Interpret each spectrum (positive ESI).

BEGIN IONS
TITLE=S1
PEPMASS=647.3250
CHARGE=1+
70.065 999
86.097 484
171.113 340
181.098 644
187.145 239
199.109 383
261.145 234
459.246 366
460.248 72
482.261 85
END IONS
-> C27H47N6O12+; most likely C27H46N6O12 as [M+H]+. No structure assigned. Likely class: Polypeptides. (p = 0.98). tR 3.0 min.
Fragment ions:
70.065 = C4H8N+
86.097 = C5H12N+
171.113 = C8H15N2O2+
181.098 = C9H13N2O2+
187.145 = C9H19N2O2+
199.109 = C9H15N2O3+
261.145 = C11H21N2O5+

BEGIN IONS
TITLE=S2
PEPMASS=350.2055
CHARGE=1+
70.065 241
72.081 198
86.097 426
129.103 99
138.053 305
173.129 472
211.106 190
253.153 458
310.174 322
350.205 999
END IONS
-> C16H29N3NaO4+; most likely C16H29N3O4 as [M+Na]+. No structure assigned. (p = 0.96). tR 3.0 min.
Fragment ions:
70.065 = C4H8N+
72.081 = C4H10N+
86.097 = C5H12N+
129.103 = C6H13N2O+
138.053 = C5H9NNaO2+
173.129 = C8H17N2O2+
211.106 = C8H16N2NaO3+
253.153 = C11H22N2NaO3+ loss of C5H7NO
310.174 = C13H25N3NaO4+ loss of C3H4
350.205 = C16H29N3NaO4+ precursor

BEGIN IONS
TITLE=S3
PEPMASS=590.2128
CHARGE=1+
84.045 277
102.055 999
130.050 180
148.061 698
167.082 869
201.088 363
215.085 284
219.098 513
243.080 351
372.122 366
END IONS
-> C23H36N5O11S+; most likely C23H35N5O11S as [M+H]+. No structure assigned. Likely class: Polypeptides. (p = 0.98). tR 3.0 min.
Chance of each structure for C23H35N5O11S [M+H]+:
CSCCC(NC(=O)C1CCC(=O)N1)C(=O)NC(CCC(=O)O)C(=O)NC(C)C(=O)NC(CCC(=O)O)C(=O)O (in silico) 23%
something else 77%
Fragment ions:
84.045 = C4H6NO+
102.055 = C4H8NO2+
130.050 = C5H8NO3+
148.061 = C5H10NO4+
167.082 = C8H11N2O2+
201.088 = C8H13N2O4+
219.098 = C8H15N2O5+
372.122 = C15H22N3O6S+

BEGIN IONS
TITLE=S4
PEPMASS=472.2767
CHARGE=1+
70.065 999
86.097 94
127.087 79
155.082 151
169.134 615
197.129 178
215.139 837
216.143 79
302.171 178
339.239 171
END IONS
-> C21H38N5O7+; most likely C21H37N5O7 as [M+H]+. No structure assigned. Likely class: Polypeptides. (p = 0.99). tR 3.1 min.
Fragment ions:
70.065 = C4H8N+
86.097 = C5H12N+
127.087 = C6H11N2O+
155.082 = C7H11N2O2+
169.134 = C9H17N2O+
197.129 = C10H17N2O2+
215.139 = C10H19N2O3+
302.171 = C13H24N3O5+

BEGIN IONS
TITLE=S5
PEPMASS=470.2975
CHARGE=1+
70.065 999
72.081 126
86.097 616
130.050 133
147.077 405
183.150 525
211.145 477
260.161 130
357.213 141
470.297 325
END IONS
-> C22H40N5O6+; most likely C22H39N5O6 as [M+H]+. No structure assigned. (p = 0.98). tR 3.1 min.
Fragment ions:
70.065 = C4H8N+
72.081 = C4H10N+
86.097 = C5H12N+
130.050 = C5H8NO3+
147.077 = C5H11N2O3+
183.150 = C10H19N2O+
211.145 = C11H19N2O2+
260.161 = C11H22N3O4+
357.213 = C16H29N4O5+
470.297 = C22H40N5O6+ precursor

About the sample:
Sample origin: Staphylococcus aureus
Acquired on: Q Exactive
Preparation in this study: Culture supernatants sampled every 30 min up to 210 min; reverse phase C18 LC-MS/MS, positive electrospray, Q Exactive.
This injection: material: culture supernatant; medium: cation-adjusted Mueller-Hinton broth; method: C18 reverse phase, positive mode, Q Exactive; time: 090 min
Study: U01 ReDU-MS2 Staphylococcus Aureus USA300 Orbitrap Tandem MS
